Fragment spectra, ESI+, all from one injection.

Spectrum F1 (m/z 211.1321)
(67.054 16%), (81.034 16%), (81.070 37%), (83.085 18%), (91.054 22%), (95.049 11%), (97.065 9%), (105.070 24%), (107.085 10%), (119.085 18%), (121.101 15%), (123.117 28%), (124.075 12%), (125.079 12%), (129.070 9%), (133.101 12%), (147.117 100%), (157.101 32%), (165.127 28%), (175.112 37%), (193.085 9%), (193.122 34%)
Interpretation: No confident match or formula. It comes off at 11.0 min.

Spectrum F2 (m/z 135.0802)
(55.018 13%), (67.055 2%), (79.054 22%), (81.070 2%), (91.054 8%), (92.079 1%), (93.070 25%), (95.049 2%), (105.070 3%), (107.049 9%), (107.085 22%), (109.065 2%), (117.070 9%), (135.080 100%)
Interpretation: The ion is C9H11O+. It comes off at 11.0 min.
Peaks: 55.018 = C3H3O+ (loss of C6H8); 67.055 = C5H7+ (loss of C4H4O); 79.054 = C6H7+ (loss of C3H4O); 81.070 = C6H9+ (loss of C3H2O); 91.054 = C7H7+ (loss of C2H4O); 93.070 = C7H9+ (loss of C2H2O); 95.049 = C6H7O+ (loss of C3H4); 105.070 = C8H9+ (loss of CH2O); 107.049 = C7H7O+ (loss of C2H4); 107.085 = C8H11+ (loss of CO); 109.065 = C7H9O+ (loss of C2H2); 117.070 = C9H9+ (loss of H2O); 135.080 = C9H11O+ (precursor)

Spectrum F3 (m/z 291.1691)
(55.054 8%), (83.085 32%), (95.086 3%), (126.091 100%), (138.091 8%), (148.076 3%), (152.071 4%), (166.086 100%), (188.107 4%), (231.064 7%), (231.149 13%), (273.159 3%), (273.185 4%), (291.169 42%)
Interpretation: Best ion formula, uncertain: C16H23N2O3+. It comes off at 10.5 min.
Peaks: 55.054 = C4H7+; 83.085 = C6H11+; 126.091 = C7H12NO+; 138.091 = C8H12NO+; 152.071 = C8H10NO2+; 166.086 = C9H12NO2+; 231.149 = C14H19N2O+ (loss of C2H4O2); 291.169 = C16H23N2O3+ (precursor)

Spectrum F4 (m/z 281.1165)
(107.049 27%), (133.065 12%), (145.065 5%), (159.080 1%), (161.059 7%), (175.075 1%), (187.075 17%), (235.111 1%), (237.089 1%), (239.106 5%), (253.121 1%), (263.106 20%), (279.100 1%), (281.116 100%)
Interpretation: The ion is C18H17O3+. It comes off at 10.8 min.
Peaks: 107.049 = C7H7O+; 133.065 = C9H9O+; 145.065 = C10H9O+; 159.080 = C11H11O+; 161.059 = C10H9O2+; 175.075 = C11H11O2+; 187.075 = C12H11O2+ (loss of C6H6O); 235.111 = C17H15O+ (loss of CH2O2); 239.106 = C16H15O2+ (loss of C2H2O); 263.106 = C18H15O2+ (loss of H2O); 281.116 = C18H17O3+ (precursor)

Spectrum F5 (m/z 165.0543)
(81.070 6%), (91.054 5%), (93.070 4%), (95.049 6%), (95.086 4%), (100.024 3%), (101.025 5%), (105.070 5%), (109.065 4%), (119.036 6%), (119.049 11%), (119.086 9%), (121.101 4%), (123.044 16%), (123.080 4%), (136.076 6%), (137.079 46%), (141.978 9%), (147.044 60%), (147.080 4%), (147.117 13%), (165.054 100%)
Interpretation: The ion is C9H9O3+. It comes off at 10.6 min.
Peaks: 81.070 = C6H9+ (loss of C3O3); 91.054 = C7H7+ (loss of C2H2O3); 93.070 = C7H9+ (loss of C2O3); 95.049 = C6H7O+ (loss of C3H2O2); 109.065 = C7H9O+ (loss of C2O2); 119.049 = C8H7O+ (loss of CH2O2); 123.044 = C7H7O2+ (loss of C2H2O); 147.044 = C9H7O2+ (loss of H2O); 165.054 = C9H9O3+ (precursor)

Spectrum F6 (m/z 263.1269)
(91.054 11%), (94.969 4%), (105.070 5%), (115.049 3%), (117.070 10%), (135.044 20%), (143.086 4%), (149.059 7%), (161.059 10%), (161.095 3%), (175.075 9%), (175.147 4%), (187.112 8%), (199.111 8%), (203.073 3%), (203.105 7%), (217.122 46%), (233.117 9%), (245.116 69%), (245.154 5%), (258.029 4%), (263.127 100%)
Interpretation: Ion C15H19O4+, likely [M+H]+ of C15H18O4; structure open. It comes off at 11.1 min.
Peaks: 91.054 = C7H7+; 105.070 = C8H9+; 117.070 = C9H9+; 135.044 = C8H7O2+; 143.086 = C11H11+; 149.059 = C9H9O2+; 161.059 = C10H9O2+; 161.095 = C11H13O+; 175.075 = C11H11O2+ (loss of C4H8O2); 187.112 = C13H15O+ (loss of C2H4O3); 199.111 = C14H15O+ (loss of CH2O2 + H2O); 217.122 = C14H17O2+ (loss of CH2O2); 233.117 = C14H17O3+ (loss of CH2O); 245.116 = C15H17O3+ (loss of H2O); 263.127 = C15H19O4+ (precursor)

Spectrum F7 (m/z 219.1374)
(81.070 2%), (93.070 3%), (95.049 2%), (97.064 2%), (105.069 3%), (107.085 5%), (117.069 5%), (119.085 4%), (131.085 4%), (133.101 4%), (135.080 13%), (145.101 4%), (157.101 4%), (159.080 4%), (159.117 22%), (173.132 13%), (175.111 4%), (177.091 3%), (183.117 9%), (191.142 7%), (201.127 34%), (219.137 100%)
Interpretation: The ion is C14H19O2+. It comes off at 10.5 min.
Peaks: 81.070 = C6H9+; 93.070 = C7H9+; 95.049 = C6H7O+; 97.064 = C6H9O+; 105.069 = C8H9+; 107.085 = C8H11+; 117.069 = C9H9+; 119.085 = C9H11+; 131.085 = C10H11+ (loss of C4H8O2); 133.101 = C10H13+ (loss of C4H6O2); 135.080 = C9H11O+ (loss of C5H8O); 145.101 = C11H13+ (loss of C3H6O2); 157.101 = C12H13+ (loss of C2H6O2); 159.080 = C11H11O+ (loss of C3H8O); 159.117 = C12H15+ (loss of C2H4O2); 173.132 = C13H17+ (loss of CH2O2); 175.111 = C12H15O+ (loss of C2H4O); 177.091 = C11H13O2+ (loss of C3H6); 183.117 = C14H15+ (loss of 2 H2O); 191.142 = C13H19O+ (loss of CO); 201.127 = C14H17O+ (loss of H2O); 219.137 = C14H19O2+ (precursor)

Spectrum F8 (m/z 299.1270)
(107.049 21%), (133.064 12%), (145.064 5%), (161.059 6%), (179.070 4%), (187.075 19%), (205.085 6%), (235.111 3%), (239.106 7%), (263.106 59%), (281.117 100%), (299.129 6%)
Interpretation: [M+H]+, C18H18O4, c1ccc(CC2COC(=O)C2Cc2cccc(O)c2)cc1O, Enterolactone [level 2]. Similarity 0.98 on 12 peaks. It comes off at 10.8 min.
Peaks: 107.049 = C7H7O+ (piece *Cc1cccc(O)c1); 133.064 = C9H9O+; 145.064 = C10H9O+; 161.059 = C10H9O2+; 179.070 = C10H11O3+; 187.075 = C12H11O2+; 205.085 = C12H13O3+ (loss of C6H6O); 235.111 = C17H15O+ (loss of CH2O2 + H2O); 239.106 = C16H15O2+ (loss of C2H4O2); 263.106 = C18H15O2+ (loss of 2 H2O); 281.117 = C18H17O3+ (loss of H2O); 299.129 = C18H19O4+ (precursor)

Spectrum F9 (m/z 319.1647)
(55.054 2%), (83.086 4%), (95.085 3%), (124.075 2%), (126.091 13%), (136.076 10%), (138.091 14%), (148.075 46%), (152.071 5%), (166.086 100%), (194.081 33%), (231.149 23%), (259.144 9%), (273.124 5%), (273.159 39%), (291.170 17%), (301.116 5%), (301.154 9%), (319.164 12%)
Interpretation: The ion is C17H23N2O4+. It comes off at 10.5 min.
Peaks: 126.091 = C7H12NO+; 136.076 = C8H10NO+; 138.091 = C8H12NO+; 148.075 = C9H10NO+; 152.071 = C8H10NO2+; 166.086 = C9H12NO2+; 194.081 = C10H12NO3+; 231.149 = C14H19N2O+ (loss of C3H4O3); 259.144 = C15H19N2O2+ (loss of C2H4O2); 273.124 = C15H17N2O3+ (loss of C2H6O); 273.159 = C16H21N2O2+ (loss of CH2O2); 291.170 = C16H23N2O3+ (loss of CO); 301.154 = C17H21N2O3+ (loss of H2O); 319.164 = C17H23N2O4+ (precursor)

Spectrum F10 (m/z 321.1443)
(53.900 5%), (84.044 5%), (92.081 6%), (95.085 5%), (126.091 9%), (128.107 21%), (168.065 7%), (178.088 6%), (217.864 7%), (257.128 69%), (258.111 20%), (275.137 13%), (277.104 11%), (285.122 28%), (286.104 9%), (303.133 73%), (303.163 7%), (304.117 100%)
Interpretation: The ion is C16H21N2O5+. It comes off at 10.8 min.
Peaks: 84.044 = C4H6NO+; 95.085 = C7H11+; 126.091 = C7H12NO+; 128.107 = C7H14NO+; 168.065 = C8H10NO3+; 257.128 = C15H17N2O2+ (loss of CH2O2 + H2O); 258.111 = C15H16NO3+ (loss of CH5NO2); 285.122 = C16H17N2O3+ (loss of 2 H2O); 303.133 = C16H19N2O4+ (loss of H2O); 304.117 = C16H18NO5+ (loss of NH3)

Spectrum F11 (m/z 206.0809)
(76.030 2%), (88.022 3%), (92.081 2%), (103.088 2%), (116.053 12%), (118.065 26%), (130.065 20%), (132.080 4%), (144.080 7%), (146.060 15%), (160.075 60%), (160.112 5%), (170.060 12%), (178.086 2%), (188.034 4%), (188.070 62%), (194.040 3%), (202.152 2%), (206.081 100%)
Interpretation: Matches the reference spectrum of Indolelactic acid. Formula C11H11NO3, ion [M+H]+, structure [nH]1cc(CC(O)C(=O)O)c2ccccc12. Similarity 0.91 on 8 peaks. It comes off at 10.7 min.
Peaks: 118.065 = C8H8N+ (piece *c1c[nH]c2ccccc12); 130.065 = C9H8N+ indolylmethyl (quinolinium); 132.080 = C9H10N+ (piece *Cc1c[nH]c2ccccc12); 144.080 = C10H10N+ (loss of CH2O3); 146.060 = C9H8NO+ (loss of C2H4O2); 160.075 = C10H10NO+ (loss of CH2O2); 170.060 = C11H8NO+ (loss of 2 H2O); 188.070 = C11H10NO2+ (loss of H2O); 206.081 = C11H12NO3+ (precursor)

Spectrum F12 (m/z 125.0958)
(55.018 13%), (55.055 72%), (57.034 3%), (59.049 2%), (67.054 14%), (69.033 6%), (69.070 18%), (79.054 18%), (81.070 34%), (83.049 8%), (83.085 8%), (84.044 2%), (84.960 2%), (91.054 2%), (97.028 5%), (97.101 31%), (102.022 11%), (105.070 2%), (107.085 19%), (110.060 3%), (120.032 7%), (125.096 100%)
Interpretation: The ion is C8H13O+. It comes off at 11.1 min.
Peaks: 55.018 = C3H3O+ (loss of C5H10); 55.055 = C4H7+ (loss of C4H6O); 67.054 = C5H7+ (loss of C3H6O); 69.033 = C4H5O+ (loss of C4H8); 69.070 = C5H9+ (loss of C3H4O); 79.054 = C6H7+ (loss of C2H6O); 81.070 = C6H9+ (loss of C2H4O); 83.049 = C5H7O+ (loss of C3H6); 83.085 = C6H11+ (loss of C2H2O); 97.101 = C7H13+ (loss of CO); 107.085 = C8H11+ (loss of H2O); 125.096 = C8H13O+ (precursor)

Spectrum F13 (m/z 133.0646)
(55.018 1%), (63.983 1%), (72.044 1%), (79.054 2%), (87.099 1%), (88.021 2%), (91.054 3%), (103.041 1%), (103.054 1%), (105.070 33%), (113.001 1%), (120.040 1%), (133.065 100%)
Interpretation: The ion is C9H9O+. It comes off at 10.7 min.
Peaks: 79.054 = C6H7+ (loss of C3H2O); 91.054 = C7H7+ (loss of C2H2O); 105.070 = C8H9+ (loss of CO); 133.065 = C9H9O+ (precursor)

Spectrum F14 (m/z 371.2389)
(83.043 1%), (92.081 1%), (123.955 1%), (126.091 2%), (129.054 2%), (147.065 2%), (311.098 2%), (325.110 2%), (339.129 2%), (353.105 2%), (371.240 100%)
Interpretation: No confident match or formula. It comes off at 11.1 min.

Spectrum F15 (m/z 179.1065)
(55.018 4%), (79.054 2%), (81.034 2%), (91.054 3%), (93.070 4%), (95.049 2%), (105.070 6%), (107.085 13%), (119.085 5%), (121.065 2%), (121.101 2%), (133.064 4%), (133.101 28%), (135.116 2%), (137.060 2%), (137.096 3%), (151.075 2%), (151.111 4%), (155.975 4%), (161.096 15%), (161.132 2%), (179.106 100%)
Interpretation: Ion C11H15O2+, likely [M+H]+ of C11H14O2; structure open. It comes off at 11.1 min.
Peaks: 55.018 = C3H3O+; 79.054 = C6H7+; 81.034 = C5H5O+ (loss of C6H10O); 91.054 = C7H7+ (loss of C4H8O2); 93.070 = C7H9+ (loss of C4H6O2); 95.049 = C6H7O+ (loss of C5H8O); 105.070 = C8H9+ (loss of C3H6O2); 107.085 = C8H11+ (loss of C3H4O2); 119.085 = C9H11+ (loss of C2H4O2); 121.065 = C8H9O+ (loss of C3H6O); 121.101 = C9H13+ (loss of C2H2O2); 133.064 = C9H9O+ (loss of C2H6O); 133.101 = C10H13+ (loss of CH2O2); 135.116 = C10H15+ (loss of CO2); 137.060 = C8H9O2+ (loss of C3H6); 137.096 = C9H13O+ (loss of C2H2O); 151.075 = C9H11O2+ (loss of C2H4); 151.111 = C10H15O+ (loss of CO); 161.096 = C11H13O+ (loss of H2O); 179.106 = C11H15O2+ (precursor)
Possible structures (probability): Loliolide, CC1(C)CC(O)CC2(C)OC(=O)C=C12 as [M+H-H2O]+ (19%); 4a,7-dimethyl-6,8a-dihydro-5H-chromen-2-one, CC1=CC2OC(=O)C=CC2(C)CC1 as [M+H]+ (4%); something else (77%)

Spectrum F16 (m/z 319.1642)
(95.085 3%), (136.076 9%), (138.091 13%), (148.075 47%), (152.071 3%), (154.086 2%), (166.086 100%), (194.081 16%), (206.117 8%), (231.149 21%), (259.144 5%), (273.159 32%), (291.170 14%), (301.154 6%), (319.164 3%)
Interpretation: Ion C17H23N2O4+, likely [M+H]+ of C17H22N2O4; structure open. It comes off at 11.2 min.
Peaks: 136.076 = C8H10NO+; 138.091 = C8H12NO+; 148.075 = C9H10NO+; 166.086 = C9H12NO2+; 194.081 = C10H12NO3+; 206.117 = C12H16NO2+; 231.149 = C14H19N2O+ (loss of C3H4O3); 259.144 = C15H19N2O2+ (loss of C2H4O2); 273.159 = C16H21N2O2+ (loss of CH2O2); 291.170 = C16H23N2O3+ (loss of CO); 301.154 = C17H21N2O3+ (loss of H2O); 319.164 = C17H23N2O4+ (precursor)

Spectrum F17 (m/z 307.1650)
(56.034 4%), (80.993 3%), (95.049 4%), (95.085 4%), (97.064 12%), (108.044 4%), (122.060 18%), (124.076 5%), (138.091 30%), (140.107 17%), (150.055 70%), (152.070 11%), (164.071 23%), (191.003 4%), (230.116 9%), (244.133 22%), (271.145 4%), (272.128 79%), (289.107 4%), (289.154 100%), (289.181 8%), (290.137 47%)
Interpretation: The ion is C16H23N2O4+. It comes off at 10.8 min.
Peaks: 95.085 = C7H11+; 97.064 = C6H9O+; 122.060 = C7H8NO+; 124.076 = C7H10NO+; 138.091 = C8H12NO+; 140.107 = C8H14NO+; 150.055 = C8H8NO2+; 152.070 = C8H10NO2+; 164.071 = C9H10NO2+; 244.133 = C15H18NO2+ (loss of CH5NO2); 272.128 = C16H18NO3+ (loss of H2O + NH3); 289.154 = C16H21N2O3+ (loss of H2O); 290.137 = C16H20NO4+ (loss of NH3)

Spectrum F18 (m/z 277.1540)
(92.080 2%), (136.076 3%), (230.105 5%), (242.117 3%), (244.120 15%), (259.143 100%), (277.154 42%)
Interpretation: Ion C15H21N2O3+, likely [M+H]+ of C15H20N2O3; structure open. It comes off at 10.5 min.
Peaks: 244.120 = C14H16N2O2+•; 259.143 = C15H19N2O2+ (loss of H2O); 277.154 = C15H21N2O3+ (precursor)

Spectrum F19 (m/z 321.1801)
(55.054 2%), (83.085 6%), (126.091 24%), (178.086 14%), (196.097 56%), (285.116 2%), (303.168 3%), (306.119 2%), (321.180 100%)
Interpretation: Best ion formula, uncertain: C17H25N2O4+. It comes off at 10.4 min.
Peaks: 55.054 = C4H7+; 83.085 = C6H11+; 126.091 = C7H12NO+; 178.086 = C10H12NO2+; 196.097 = C10H14NO3+; 321.180 = C17H25N2O4+ (precursor)

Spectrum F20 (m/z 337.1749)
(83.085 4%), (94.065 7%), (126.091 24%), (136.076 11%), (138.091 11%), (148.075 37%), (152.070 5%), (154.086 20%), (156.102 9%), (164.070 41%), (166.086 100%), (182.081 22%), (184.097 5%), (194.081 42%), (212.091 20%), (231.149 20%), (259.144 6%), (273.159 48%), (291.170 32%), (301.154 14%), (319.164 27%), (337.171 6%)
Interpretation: Ion C17H25N2O5+, likely [M+H]+ of C17H24N2O5; structure open. It comes off at 10.6 min.
Peaks: 83.085 = C6H11+; 94.065 = C6H8N+; 126.091 = C7H12NO+; 136.076 = C8H10NO+; 138.091 = C8H12NO+; 148.075 = C9H10NO+; 152.070 = C8H10NO2+; 154.086 = C8H12NO2+; 156.102 = C8H14NO2+; 164.070 = C9H10NO2+; 166.086 = C9H12NO2+; 182.081 = C9H12NO3+; 184.097 = C9H14NO3+; 194.081 = C10H12NO3+; 212.091 = C10H14NO4+; 231.149 = C14H19N2O+; 259.144 = C15H19N2O2+ (loss of C2H6O3); 273.159 = C16H21N2O2+ (loss of CH2O2 + H2O); 291.170 = C16H23N2O3+ (loss of CH2O2); 301.154 = C17H21N2O3+ (loss of 2 H2O); 319.164 = C17H23N2O4+ (loss of H2O); 337.171 = C17H25N2O5+ (precursor)

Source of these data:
Organism: Homo sapiens
Sample metadata: treatment: omnivore diet; method: LC-MS/MS positive, data-dependent MS2 setting IE2; extract: lyophilized; material: stool
Data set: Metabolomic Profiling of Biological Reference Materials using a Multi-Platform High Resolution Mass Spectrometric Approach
